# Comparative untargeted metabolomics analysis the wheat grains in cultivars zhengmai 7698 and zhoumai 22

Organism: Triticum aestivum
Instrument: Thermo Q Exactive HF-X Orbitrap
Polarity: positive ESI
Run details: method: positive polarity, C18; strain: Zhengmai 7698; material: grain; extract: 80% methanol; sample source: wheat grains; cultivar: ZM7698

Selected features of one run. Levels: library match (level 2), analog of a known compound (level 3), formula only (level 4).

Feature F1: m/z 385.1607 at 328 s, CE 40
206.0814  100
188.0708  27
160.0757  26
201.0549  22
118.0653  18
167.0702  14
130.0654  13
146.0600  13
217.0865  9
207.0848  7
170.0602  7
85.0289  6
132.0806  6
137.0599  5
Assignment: Likely formula C17H21NO8 ([M+NH4]+, ion C17H25N2O8+). Likely class: Indoles and derivatives.
Fragment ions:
85.0289 C4H5O2+
118.0653 C8H8N+
130.0654 C9H8N+
132.0806 C9H10N+
137.0599 C8H9O2+
146.0600 C9H8NO+
160.0757 C10H10NO+
167.0702 C9H11O3+
170.0602 C11H8NO+
188.0708 C11H10NO2+
201.0549 C12H9O3+
206.0814 C11H12NO3+
217.0865 C13H13O3+
Structure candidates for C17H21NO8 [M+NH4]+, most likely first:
O=C(O)C(Cc1c[nH]c2ccccc12)OC1OC(CO)C(O)C(O)C1O (in silico) (0.12)
not listed (0.88)

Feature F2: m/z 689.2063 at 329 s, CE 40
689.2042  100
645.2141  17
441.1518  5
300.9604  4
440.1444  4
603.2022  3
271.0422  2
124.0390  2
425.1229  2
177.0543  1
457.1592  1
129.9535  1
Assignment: Likely formula C31H38O16 ([M+Na]+, ion C31H38NaO16+).
Fragment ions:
177.0543 C10H9O3+
271.0422 C9H12NaO8+
440.1444 C22H25NaO8+•
441.1518 C22H26NaO8+
645.2141 C30H38NaO14+ (CO2 lost)
689.2042 C31H38NaO16+ precursor

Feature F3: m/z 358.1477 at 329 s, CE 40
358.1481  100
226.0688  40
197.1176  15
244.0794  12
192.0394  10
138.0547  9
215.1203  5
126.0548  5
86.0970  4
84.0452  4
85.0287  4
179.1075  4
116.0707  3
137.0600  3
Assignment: Likely formula C14H25NO8 ([M+Na]+, ion C14H25NNaO8+). Likely class: Organooxygen compounds.
Fragment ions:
84.0452 C4H6NO+
85.0287 C4H5O2+
86.0970 C5H12N+
116.0707 C5H10NO2+
126.0548 C6H8NO2+
137.0600 C8H9O2+
138.0547 C7H8NO2+
179.1075 C11H15O2+
197.1176 C11H17O3+
226.0688 C8H13NNaO5+
244.0794 C8H15NNaO6+
358.1481 C14H25NNaO8+ precursor

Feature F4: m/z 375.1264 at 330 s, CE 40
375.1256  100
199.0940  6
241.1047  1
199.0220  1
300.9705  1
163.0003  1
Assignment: Likely formula C14H24O10 ([M+Na]+, ion C14H24NaO10+).
Fragment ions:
199.0220 C6H8NaO6+
199.0940 C8H16NaO4+
241.1047 C10H18NaO5+
375.1256 C14H24NaO10+ precursor

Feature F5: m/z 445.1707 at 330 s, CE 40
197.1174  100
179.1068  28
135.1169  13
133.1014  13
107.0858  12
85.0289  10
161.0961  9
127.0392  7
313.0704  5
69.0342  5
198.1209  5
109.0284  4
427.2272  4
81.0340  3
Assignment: Likely formula C20H28O11 ([M+H]+, ion C20H29O11+).
Fragment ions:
69.0342 C4H5O+
85.0289 C4H5O2+
107.0858 C8H11+
127.0392 C6H7O3+
133.1014 C10H13+
135.1169 C10H15+
161.0961 C11H13O+
179.1068 C11H15O2+
197.1174 C11H17O3+
313.0704 C17H13O6+
Structure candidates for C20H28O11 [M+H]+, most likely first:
CC1(C)CC(OC2OC(COC(=O)CC(=O)O)C(O)C(O)C2O)CC2(C)OC(=O)C=C12 (in silico) (0.11)
not listed (0.89)

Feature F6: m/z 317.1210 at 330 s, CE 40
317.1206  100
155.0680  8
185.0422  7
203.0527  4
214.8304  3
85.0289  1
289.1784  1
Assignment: Likely formula C12H22O8 ([M+Na]+, ion C12H22NaO8+).
Fragment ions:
85.0289 C4H5O2+
155.0680 C6H12NaO3+
185.0422 C6H10NaO5+
203.0527 C6H12NaO6+
317.1206 C12H22NaO8+ precursor

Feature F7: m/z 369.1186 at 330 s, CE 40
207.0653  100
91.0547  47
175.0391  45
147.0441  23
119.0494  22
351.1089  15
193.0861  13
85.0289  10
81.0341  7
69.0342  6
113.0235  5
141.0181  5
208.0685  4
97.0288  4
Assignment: Composition C17H21O9+; not identified further. Likely class: Cinnamic acids and derivatives.
Fragment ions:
69.0342 C4H5O+
81.0341 C5H5O+
85.0289 C4H5O2+
91.0547 C7H7+
97.0288 C5H5O2+
113.0235 C5H5O3+
119.0494 C8H7O+
141.0181 C6H5O4+
147.0441 C9H7O2+
175.0391 C10H7O3+
193.0861 C11H13O3+
207.0653 C11H11O4+
351.1089 C17H19O8+ (H2O lost)

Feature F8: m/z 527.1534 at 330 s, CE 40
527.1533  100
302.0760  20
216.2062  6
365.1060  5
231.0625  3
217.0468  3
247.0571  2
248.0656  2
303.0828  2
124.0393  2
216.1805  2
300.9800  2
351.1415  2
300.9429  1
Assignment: No annotation.

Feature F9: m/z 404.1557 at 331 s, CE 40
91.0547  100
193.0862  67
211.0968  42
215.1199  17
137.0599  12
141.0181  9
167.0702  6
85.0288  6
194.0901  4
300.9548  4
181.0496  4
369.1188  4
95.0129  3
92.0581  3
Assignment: Likely formula C17H22O10 ([M+NH4]+, ion C17H26NO10+). Likely class: Organooxygen compounds.
Fragment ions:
85.0288 C4H5O2+
91.0547 C7H7+
137.0599 C8H9O2+
141.0181 C6H5O4+
167.0702 C9H11O3+
181.0496 C9H9O4+
193.0862 C11H13O3+
211.0968 C11H15O4+
Structure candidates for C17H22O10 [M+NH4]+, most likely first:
O=C(Cc1ccccc1)OCC(CO)OC1OC(C(=O)O)C(O)C(O)C1O (in silico) (0.07)
O=C(Cc1ccccc1)OCC(O)COC1OC(C(=O)O)C(O)C(O)C1O (in silico) (0.04)
not listed (0.89)

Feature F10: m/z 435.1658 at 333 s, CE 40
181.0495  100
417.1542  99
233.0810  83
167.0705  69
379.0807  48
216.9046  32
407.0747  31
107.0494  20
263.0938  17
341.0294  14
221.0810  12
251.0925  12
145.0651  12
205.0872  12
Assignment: Likely formula C22H26O9 ([M+H]+, ion C22H27O9+). Likely class: Furanoid lignans.
Fragment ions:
107.0494 C7H7O+
145.0651 C10H9O+
167.0705 C9H11O3+
181.0495 C9H9O4+
205.0872 C12H13O3+
221.0810 C12H13O4+
233.0810 C13H13O4+
251.0925 C13H15O5+
417.1542 C22H25O8+ (H2O lost)
Structure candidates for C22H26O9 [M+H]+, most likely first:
Ciwujiatone, COc1cc(C(=O)C2COC(c3cc(OC)c(O)c(OC)c3)C2CO)cc(OC)c1O (0.45)
not listed (0.55)

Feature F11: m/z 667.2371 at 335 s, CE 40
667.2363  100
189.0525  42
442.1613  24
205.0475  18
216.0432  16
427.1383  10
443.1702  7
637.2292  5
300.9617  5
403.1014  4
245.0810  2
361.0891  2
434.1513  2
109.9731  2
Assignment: Likely formula C33H40O13 ([M+Na]+, ion C33H40NaO13+). Likely class: Furanoid lignans.
Fragment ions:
189.0525 C9H10NaO3+
205.0475 C9H10NaO4+
216.0432 C12H8O4+•
245.0810 C14H13O4+
361.0891 C16H18NaO8+
637.2292 C32H38NaO12+ (CH2O lost)
667.2363 C33H40NaO13+ precursor
Structure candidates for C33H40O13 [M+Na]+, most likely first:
COc1cc(C2OCC3C(c4cc(OC)c(OC(CO)C(O)c5ccc(OC)c(O)c5OC)c(OC)c4)OCC23)cc(OC)c1O (0.06)
COc1cc(C(O)C(CO)Oc2c(OC)cc(C3OCC4C(c5cc(OC)c(O)c(OC)c5)OCC34)cc2OC)cc(OC)c1O (0.05)
COc1cc(CC2COC(c3cc(OC)c(OC(CO)C(=O)c4cc(OC)c(O)c(OC)c4)c(OC)c3)C2CO)cc(OC)c1O (in silico) (0.03)
not listed (0.86)

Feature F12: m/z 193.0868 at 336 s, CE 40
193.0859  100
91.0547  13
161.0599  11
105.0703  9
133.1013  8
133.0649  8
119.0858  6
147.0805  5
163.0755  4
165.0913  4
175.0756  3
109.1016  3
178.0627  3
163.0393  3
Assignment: Composition C11H13O3+; not identified further.
Fragment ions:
91.0547 C7H7+
105.0703 C8H9+ (C3H4O3 lost)
109.1016 C8H13+ (C3O3 lost)
119.0858 C9H11+ (C2H2O3 lost)
133.0649 C9H9O+ (C2H4O2 lost)
147.0805 C10H11O+ (CH2O2 lost)
161.0599 C10H9O2+ (CH4O lost)
163.0393 C9H7O3+ (C2H6 lost)
163.0755 C10H11O2+ (CH2O lost)
165.0913 C10H13O2+ (CO lost)
175.0756 C11H11O2+ (H2O lost)
178.0627 C10H10O3+•
193.0859 C11H13O3+ precursor

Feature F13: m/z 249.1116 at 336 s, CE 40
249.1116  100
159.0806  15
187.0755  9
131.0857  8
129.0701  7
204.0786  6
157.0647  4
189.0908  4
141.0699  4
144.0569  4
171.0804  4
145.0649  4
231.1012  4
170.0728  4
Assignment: Composition C14H17O4+; not identified further.
Fragment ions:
129.0701 C10H9+
131.0857 C10H11+
141.0699 C11H9+
144.0569 C10H8O+•
145.0649 C10H9O+
157.0647 C11H9O+ (C3H8O3 lost)
159.0806 C11H11O+ (C3H6O3 lost)
170.0728 C12H10O+•
171.0804 C12H11O+ (C2H6O3 lost)
187.0755 C12H11O2+ (C2H6O2 lost)
189.0908 C12H13O2+ (C2H4O2 lost)
204.0786 C12H12O3+•
231.1012 C14H15O3+ (H2O lost)
249.1116 C14H17O4+ precursor

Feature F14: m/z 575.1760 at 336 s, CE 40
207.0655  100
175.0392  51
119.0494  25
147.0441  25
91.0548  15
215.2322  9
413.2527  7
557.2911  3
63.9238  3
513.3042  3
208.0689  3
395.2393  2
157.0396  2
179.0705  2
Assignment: Likely formula C28H30O13 ([M+H]+, ion C28H31O13+).
Fragment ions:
91.0548 C7H7+
119.0494 C8H7O+
147.0441 C9H7O2+
175.0392 C10H7O3+
207.0655 C11H11O4+
Structure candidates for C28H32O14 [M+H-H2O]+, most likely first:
Disinapoyl Hexoside, COc1cc(C=CC(=O)OC2OC(CO)C(O)C(O)C2OC(=O)C=Cc2cc(OC)c(O)c(OC)c2)cc(OC)c1O (0.15)
COc1cc(C=CC(=O)OC2OC(CO)C(O)C(OC(=O)C=Cc3cc(OC)c(O)c(OC)c3)C2O)cc(OC)c1O (0.12)
not listed (0.73)

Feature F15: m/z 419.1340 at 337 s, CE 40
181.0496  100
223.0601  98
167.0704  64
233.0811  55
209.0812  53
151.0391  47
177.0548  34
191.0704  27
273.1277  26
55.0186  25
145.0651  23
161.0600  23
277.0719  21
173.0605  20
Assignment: Likely formula C21H22O9 ([M+H]+, ion C21H23O9+).
Fragment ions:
55.0186 C3H3O+
145.0651 C10H9O+
151.0391 C8H7O3+
161.0600 C10H9O2+
167.0704 C9H11O3+
173.0605 C11H9O2+
177.0548 C10H9O3+
181.0496 C9H9O4+
191.0704 C11H11O3+
209.0812 C11H13O4+
223.0601 C11H11O5+
233.0811 C13H13O4+
273.1277 C20H17O+
277.0719 C14H13O6+

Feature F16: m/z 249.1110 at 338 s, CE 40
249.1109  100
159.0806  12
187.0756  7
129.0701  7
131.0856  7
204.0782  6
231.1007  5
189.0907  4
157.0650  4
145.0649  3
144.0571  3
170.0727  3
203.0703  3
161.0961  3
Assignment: Unknown.

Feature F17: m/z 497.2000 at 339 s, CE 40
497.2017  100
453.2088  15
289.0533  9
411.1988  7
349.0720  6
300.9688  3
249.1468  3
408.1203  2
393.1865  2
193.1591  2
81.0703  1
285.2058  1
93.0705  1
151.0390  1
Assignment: Likely formula C22H34O11 ([M+Na]+, ion C22H34NaO11+).
Fragment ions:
81.0703 C6H9+
93.0705 C7H9+
151.0390 C8H7O3+
193.1591 C13H21O+
249.1468 C13H22NaO3+
285.2058 C16H29O4+
289.0533 C9H14NaO9+
411.1988 C19H32NaO8+ (C3H2O3 lost)
453.2088 C21H34NaO9+ (CO2 lost)
497.2017 C22H34NaO11+ precursor

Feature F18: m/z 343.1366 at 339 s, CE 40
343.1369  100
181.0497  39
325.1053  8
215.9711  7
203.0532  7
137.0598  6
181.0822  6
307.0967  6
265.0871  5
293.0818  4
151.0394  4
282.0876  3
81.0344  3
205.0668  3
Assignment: Likely formula C14H24O8 ([M+Na]+, ion C14H24NaO8+).
Fragment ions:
81.0344 C5H5O+
137.0598 C8H9O2+
151.0394 C8H7O3+
181.0497 C9H9O4+
203.0532 C6H12NaO6+
343.1369 C14H24NaO8+ precursor

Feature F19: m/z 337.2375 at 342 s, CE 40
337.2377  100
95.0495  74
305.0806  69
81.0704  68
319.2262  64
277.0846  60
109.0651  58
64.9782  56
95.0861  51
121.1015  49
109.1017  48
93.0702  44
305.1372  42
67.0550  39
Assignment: Composition C20H33O4+; not identified further.
Fragment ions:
67.0550 C5H7+
81.0704 C6H9+
93.0702 C7H9+
95.0495 C6H7O+
95.0861 C7H11+
109.0651 C7H9O+
109.1017 C8H13+
121.1015 C9H13+
319.2262 C20H31O3+ (H2O lost)
337.2377 C20H33O4+ precursor

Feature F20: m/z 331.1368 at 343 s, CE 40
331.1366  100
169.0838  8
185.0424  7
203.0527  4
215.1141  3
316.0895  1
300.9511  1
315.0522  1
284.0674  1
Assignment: Likely formula C13H24O8 ([M+Na]+, ion C13H24NaO8+).
Fragment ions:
169.0838 C7H14NaO3+
185.0424 C6H10NaO5+
203.0527 C6H12NaO6+
331.1366 C13H24NaO8+ precursor

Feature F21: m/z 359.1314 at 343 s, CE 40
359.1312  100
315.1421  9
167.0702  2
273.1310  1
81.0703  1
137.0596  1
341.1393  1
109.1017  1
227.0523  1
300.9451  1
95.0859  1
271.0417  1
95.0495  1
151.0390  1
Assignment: Likely formula C14H24O9 ([M+Na]+, ion C14H24NaO9+).
Fragment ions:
81.0703 C6H9+
95.0495 C6H7O+
95.0859 C7H11+
109.1017 C8H13+
137.0596 C8H9O2+
151.0390 C8H7O3+
167.0702 C9H11O3+
227.0523 C8H12NaO6+
273.1310 C11H22NaO6+ (C3H2O3 lost)
315.1421 C13H24NaO7+ (CO2 lost)
359.1312 C14H24NaO9+ precursor

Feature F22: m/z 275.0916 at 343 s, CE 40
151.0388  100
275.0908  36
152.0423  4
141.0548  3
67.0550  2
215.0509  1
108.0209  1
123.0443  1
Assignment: Composition C15H15O5+; not identified further.
Fragment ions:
151.0388 C8H7O3+
275.0908 C15H15O5+ precursor

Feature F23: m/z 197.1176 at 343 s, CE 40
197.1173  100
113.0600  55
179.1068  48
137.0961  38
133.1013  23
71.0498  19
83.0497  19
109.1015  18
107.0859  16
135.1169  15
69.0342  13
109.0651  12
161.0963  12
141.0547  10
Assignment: Composition C11H17O3+; not identified further.
Fragment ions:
69.0342 C4H5O+
71.0498 C4H7O+
83.0497 C5H7O+
107.0859 C8H11+ (C3H6O3 lost)
109.0651 C7H9O+ (C4H8O2 lost)
109.1015 C8H13+ (C3H4O3 lost)
113.0600 C6H9O2+ (C5H8O lost)
133.1013 C10H13+ (CH2O2 + H2O lost)
135.1169 C10H15+ (CH2O3 lost)
137.0961 C9H13O+ (C2H4O2 lost)
141.0547 C7H9O3+ (C4H8 lost)
161.0963 C11H13O+ (2 H2O lost)
179.1068 C11H15O2+ (H2O lost)
197.1173 C11H17O3+ precursor

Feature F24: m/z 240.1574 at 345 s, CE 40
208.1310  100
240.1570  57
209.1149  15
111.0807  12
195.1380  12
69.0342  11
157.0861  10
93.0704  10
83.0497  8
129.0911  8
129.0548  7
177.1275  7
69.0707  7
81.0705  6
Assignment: Composition C11H23NNaO3+; not identified further. This ion alone may not settle the call.
Fragment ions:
69.0342 C4H5O+
69.0707 C5H9+
81.0705 C6H9+
83.0497 C5H7O+
93.0704 C7H9+
111.0807 C7H11O+
129.0548 C6H9O3+
129.0911 C7H13O2+
157.0861 C8H13O3+ (C3H10NNa lost)
208.1310 C10H19NNaO2+ (CH4O lost)
209.1149 C10H18NaO3+ (CH5N lost)
240.1570 C11H23NNaO3+ precursor

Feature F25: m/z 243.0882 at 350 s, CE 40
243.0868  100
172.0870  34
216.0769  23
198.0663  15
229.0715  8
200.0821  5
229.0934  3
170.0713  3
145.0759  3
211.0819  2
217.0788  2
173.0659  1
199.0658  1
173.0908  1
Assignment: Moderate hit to lumichrome, Cc1cc2nc3[nH]c(=O)[nH]c(=O)c3nc2cc1C; C12H10N4O2 as [M+H]+. The formula is firmer than the structure.
Fragment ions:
145.0759 C9H9N2+ (C3H2N2O2 lost)
170.0713 C10H8N3+ (C2H3NO2 lost)
172.0870 C10H10N3+ (C2HNO2 lost)
198.0663 C11H8N3O+ (CH3NO lost)
200.0821 C11H10N3O+ (HNCO lost)
216.0769 C11H10N3O2+ (HCN lost)
243.0868 C12H11N4O2+ precursor

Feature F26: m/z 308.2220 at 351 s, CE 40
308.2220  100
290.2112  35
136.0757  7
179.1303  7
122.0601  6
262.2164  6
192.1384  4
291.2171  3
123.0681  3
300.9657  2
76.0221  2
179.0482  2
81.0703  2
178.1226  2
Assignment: Likely formula C18H29NO3 ([M+H]+, ion C18H30NO3+). Likely class: Pyridines and derivatives.
Fragment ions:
81.0703 C6H9+
122.0601 C7H8NO+
136.0757 C8H10NO+
178.1226 C11H16NO+
179.1303 C11H17NO+•
192.1384 C12H18NO+
262.2164 C17H28NO+ (CH2O2 lost)
290.2112 C18H28NO2+ (H2O lost)
308.2220 C18H30NO3+ precursor
Structure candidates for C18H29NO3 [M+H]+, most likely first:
1-hydroxy-12-(5-hydroxy-6-methylpyridin-2-yl)dodecan-6-one, Cc1nc(CCCCCCC(=O)CCCCCO)ccc1O (0.07)
CCCCCc1nc(CCCCCCCC(=O)O)ccc1O (in silico) (0.06)
not listed (0.87)

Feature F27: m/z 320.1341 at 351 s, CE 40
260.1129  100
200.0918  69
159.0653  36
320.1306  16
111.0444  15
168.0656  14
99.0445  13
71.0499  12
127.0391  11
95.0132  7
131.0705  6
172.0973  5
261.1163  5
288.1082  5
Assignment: Composition C13H22NO8+; not identified further. Likely class: Carboxylic acids and derivatives.
Fragment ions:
71.0499 C4H7O+
95.0132 C5H3O2+
99.0445 C5H7O2+
111.0444 C6H7O2+
127.0391 C6H7O3+
131.0705 C6H11O3+
159.0653 C7H11O4+
168.0656 C8H10NO3+
172.0973 C8H14NO3+
200.0918 C9H14NO4+
260.1129 C11H18NO6+ (C2H4O2 lost)
288.1082 C12H18NO7+ (CH4O lost)

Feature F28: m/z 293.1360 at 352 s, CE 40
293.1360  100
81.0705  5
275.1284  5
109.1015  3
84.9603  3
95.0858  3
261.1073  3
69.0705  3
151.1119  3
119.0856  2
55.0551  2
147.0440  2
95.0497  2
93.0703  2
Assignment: Likely formula C14H22O5 ([M+Na]+, ion C14H22NaO5+).
Fragment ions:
55.0551 C4H7+
69.0705 C5H9+
81.0705 C6H9+
93.0703 C7H9+
95.0497 C6H7O+
95.0858 C7H11+
109.1015 C8H13+
119.0856 C9H11+
147.0440 C9H7O2+
151.1119 C10H15O+
293.1360 C14H22NaO5+ precursor

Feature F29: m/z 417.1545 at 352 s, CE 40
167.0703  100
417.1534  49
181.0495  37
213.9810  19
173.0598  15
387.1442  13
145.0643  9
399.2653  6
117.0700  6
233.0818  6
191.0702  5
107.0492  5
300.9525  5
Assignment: Composition C22H25O8+; not identified further. Likely class: Furanoid lignans.
Fragment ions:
107.0492 C7H7O+
117.0700 C9H9+
145.0643 C10H9O+
167.0703 C9H11O3+
173.0598 C11H9O2+
181.0495 C9H9O4+
191.0702 C11H11O3+
233.0818 C13H13O4+
387.1442 C21H23O7+ (CH2O lost)
417.1534 C22H25O8+ precursor
Structure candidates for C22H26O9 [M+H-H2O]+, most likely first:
Ciwujiatone, COc1cc(C(=O)C2COC(c3cc(OC)c(O)c(OC)c3)C2CO)cc(OC)c1O (0.34)
not listed (0.66)

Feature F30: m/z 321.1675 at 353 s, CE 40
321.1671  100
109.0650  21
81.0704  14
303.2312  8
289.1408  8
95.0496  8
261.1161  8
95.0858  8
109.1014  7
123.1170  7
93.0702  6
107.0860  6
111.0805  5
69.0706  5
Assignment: Likely formula C16H26O5 ([M+Na]+, ion C16H26NaO5+).
Fragment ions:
69.0706 C5H9+
81.0704 C6H9+
93.0702 C7H9+
95.0496 C6H7O+
95.0858 C7H11+
107.0860 C8H11+
109.0650 C7H9O+
109.1014 C8H13+
111.0805 C7H11O+
123.1170 C9H15+
289.1408 C15H22NaO4+ (CH4O lost)
321.1671 C16H26NaO5+ precursor
